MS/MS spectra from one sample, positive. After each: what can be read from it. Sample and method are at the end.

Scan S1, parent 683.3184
134.0975 ... 18 / 135.0815 ... 40 <C9H11O+> / 173.0967 ... 19 <C12H13O+> / 209.1174 ... 21 <C12H17O3+>
209.1327 ... 18 <C16H17+> / 211.1236 ... 17 / 227.0845 ... 21 / 227.1431 ... 30 <C16H19O+>
319.2426 ... 48 <C24H31+> / 337.2527 ... 96 / 338.2575 ... 28 / 355.2634 ... 37
386.1947 ... 22 <C19H30O8+•> / 412.2846 ... 116 <C23H40O6+•> / 413.2874 ... 46 / 597.2641 ... 45
681.3348 ... 57 / 683.3194 ... 1000 <C39H48NaO9+ precursor>
-> Likely formula C39H48O9 ([M+Na]+, ion C39H48NaO9+). Class: Benzene and substituted derivatives. Another ion of the same compound would help confirm this. Retention 10.2 min.

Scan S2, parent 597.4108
115.0758 ... 142 <C6H11O2+> / 130.0868 ... 181 <C6H12NO2+> / 135.0809 ... 113 <C9H11O+> / 319.2422 ... 242 <C24H31+>
337.2528 ... 700 / 338.2562 ... 179 / 355.2635 ... 169 / 394.2747 ... 102
412.2844 ... 234 <C23H40O6+•> / 466.3318 ... 1000 <C30H44NO3+> / 467.3350 ... 356 / 484.3421 ... 685 <C30H46NO4+>
485.3460 ... 259 / 526.3529 ... 273 <C32H48NO5+ loss of H9NO3> / 527.3557 ... 113 / 544.3638 ... 185 <C32H50NO6+ loss of 2 H2O + NH3>
562.3732 ... 247 <C32H52NO7+ loss of H2O + NH3> / 563.3777 ... 99
-> Likely formula C32H53NO8 ([M+NH4]+, ion C32H57N2O8+). Retention 10.3 min.

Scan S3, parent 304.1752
71.0865 ... 151 <C5H11+> / 111.0445 ... 373 <C6H7O2+> / 129.0551 ... 1000 <C6H9O3+> / 130.0583 ... 72
171.0652 ... 88 <C8H11O4+>
-> Likely formula C14H22O6 ([M+NH4]+, ion C14H26NO6+). Retention 10.3 min.

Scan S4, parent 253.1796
81.0708 ... 443 <C6H9+> / 85.0656 ... 297 <C5H9O+> / 95.0863 ... 268 <C7H11+> / 99.0448 ... 209 <C5H7O2+>
107.0862 ... 273 <C8H11+> / 109.0653 ... 280 <C7H9O+> / 109.1017 ... 524 <C8H13+> / 119.0859 ... 428 <C9H11+>
121.1016 ... 1000 <C9H13+> / 127.0758 ... 854 <C7H11O2+> / 135.1172 ... 206 <C10H15+> / 137.0964 ... 188 <C9H13O+>
139.1120 ... 288 <C9H15O+> / 159.1170 ... 300 <C12H15+ loss of C3H10O3> / 175.1484 ... 393 <C13H19+ loss of C2H6O3> / 199.1485 ... 262 <C15H19+ loss of 3 H2O>
217.1589 ... 361 <C15H21O+ loss of 2 H2O> / 235.1692 ... 476 <C15H23O2+ loss of H2O>
-> Likely formula C15H24O3 ([M+H]+, ion C15H25O3+). Retention 10.3 min.
Structure candidates for C15H24O3 [M+H]+, most likely first: tricinonoic acid, C=C(C=CC(CCC(C)=O)C(C)C)CCC(=O)O: 15% | 7-methylidene-10-oxo-4-propan-2-ylundec-5-enoic acid, C=C(C=CC(CCC(=O)O)C(C)C)CCC(C)=O: 8% | none of these: 77%

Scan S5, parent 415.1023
213.1275 ... 108 / 241.1222 ... 90 / 297.0395 ... 1000 <C16H9O6+> / 298.0429 ... 178
299.0548 ... 84 <C16H11O6+> / 315.0500 ... 52 <C16H11O7+> / 325.0343 ... 85 <C17H9O7+ loss of C4H10O2>
-> The ion is C21H19O9+. Retention 10.3 min.

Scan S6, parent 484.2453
135.0808 ... 167 <C9H11O+> / 161.0962 ... 69 <C11H13O+> / 209.1175 ... 101 <C12H17O3+> / 227.0834 ... 1000 <C12H16ClO2+>
228.0867 ... 143 / 229.0803 ... 248
-> Likely formula C25H35ClO6 ([M+NH4]+, ion C25H39ClNO6+). Retention 10.3 min.
Structure candidates for C25H35ClO6 [M+NH4]+, most likely first: CC(C)(c1ccc(OCC(O)CCl)cc1)c1ccc(OCC(O)COCCCCO)cc1: 26% | COCC(C)OCC(O)COc1ccc(C(C)(C)c2ccc(OCC(O)CCl)cc2)cc1 (in silico): 13% | none of these: 61%

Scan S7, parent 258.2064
57.0710 ... 105 <C4H9+> / 69.0709 ... 42 <C5H9+> / 71.0865 ... 118 / 86.0972 ... 1000 <C5H12N+>
87.0448 ... 82 / 87.1005 ... 60 / 115.0394 ... 268 / 127.1122 ... 106 <C8H15O+>
132.1023 ... 604 <C6H14NO2+> / 133.1058 ... 43
-> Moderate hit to Leu-C8:0, CCCCCCCC(=O)NC(CC(C)C)C(=O)O; C14H27NO3 as [M+H]+. The formula is firmer than the structure. Retention 10.3 min.

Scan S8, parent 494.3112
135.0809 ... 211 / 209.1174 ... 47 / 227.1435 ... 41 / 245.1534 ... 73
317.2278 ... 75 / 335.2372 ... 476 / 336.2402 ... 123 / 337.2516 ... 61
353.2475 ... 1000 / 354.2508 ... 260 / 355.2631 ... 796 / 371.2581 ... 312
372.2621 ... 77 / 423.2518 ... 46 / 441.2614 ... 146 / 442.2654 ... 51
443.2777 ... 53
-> No annotation. Retention 10.3 min.

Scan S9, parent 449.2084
73.0658 ... 96 <C4H9O+> / 101.0604 ... 244 <C5H9O2+> / 105.0705 ... 161 <C8H9+> / 115.0757 ... 237 <C6H11O2+>
129.0552 ... 104 <C6H9O3+> / 135.0808 ... 930 <C9H11O+> / 136.0844 ... 72 / 143.0706 ... 262
151.0391 ... 82 <C8H7O3+> / 161.0963 ... 152 <C11H13O+> / 171.0656 ... 78 <C8H11O4+> / 209.1173 ... 368 <C12H17O3+>
227.0834 ... 1000 <C12H16ClO2+> / 228.0868 ... 135 / 229.0807 ... 224 / 337.2529 ... 74 <C24H33O+>
339.2684 ... 105 / 414.3004 ... 150
-> Likely formula C25H33ClO5 ([M+H]+, ion C25H34ClO5+). Retention 10.4 min.

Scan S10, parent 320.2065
71.0866 ... 440 <C5H11+> / 73.0658 ... 302 <C4H9O+> / 93.0110 ... 228 / 95.0863 ... 301 <C7H11+>
97.1020 ... 218 <C7H13+> / 101.0605 ... 1000 <C5H9O2+> / 105.0705 ... 328 <C8H9+> / 109.1017 ... 298 <C8H13+>
115.0394 ... 541 <C5H7O3+> / 115.0758 ... 360 <C6H11O2+> / 121.1017 ... 288 <C9H13+> / 135.0809 ... 906 <C9H11O+>
143.0343 ... 229 <C6H7O4+> / 143.0706 ... 710 / 149.1327 ... 345 <C11H17+> / 187.0605 ... 230
205.1955 ... 212 / 285.1699 ... 625 <C15H25O5+ loss of H2O + NH3>
-> Likely formula C15H26O6 ([M+NH4]+, ion C15H30NO6+). Retention 10.4 min.

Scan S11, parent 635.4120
86.0972 ... 340 <C5H12N+> / 181.1339 ... 260 <C10H17N2O+> / 185.1653 ... 186 <C10H21N2O+> / 209.1303 ... 281
213.1602 ... 225 <C11H21N2O2+> / 215.1392 ... 116 <C10H19N2O3+> / 253.2273 ... 160 / 282.1814 ... 839 <C14H24N3O3+>
283.1830 ... 113 / 310.1763 ... 1000 <C15H24N3O4+> / 311.1793 ... 156 / 322.2127 ... 240 <C17H28N3O3+>
337.2530 ... 143 <C24H33O+> / 378.2386 ... 237 / 395.2650 ... 269 <C20H35N4O4+> / 423.2598 ... 474 <C21H35N4O5+>
424.2636 ... 117 / 477.3083 ... 151 <C25H41N4O5+>
-> Likely formula C32H54N6O7 ([M+H]+, ion C32H55N6O7+). Class: Carboxylic acids and derivatives. Retention 10.4 min.

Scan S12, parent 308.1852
86.0972 ... 44 <C5H12N+> / 132.1024 ... 53 <C6H14NO2+> / 134.0969 ... 892 <C9H12N+> / 135.1003 ... 89
143.0706 ... 49 / 208.1335 ... 1000 <C12H18NO2+> / 209.1369 ... 147
-> Likely formula C17H25NO4 ([M+H]+, ion C17H26NO4+). Retention 10.4 min.

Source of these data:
Species: Fusarium fujikuroi
Acquired on: Q Exactive
Sample metadata: treatment: conditioned medium of R. solanacearum GMI1000 (ralsolamycin producer); medium: high-nitrogen ICI medium (60 mM NH4NO3); material: culture extract
Project: Fusarium
Keywords: Co-Culture 10% ICI 100% ICI
MassIVE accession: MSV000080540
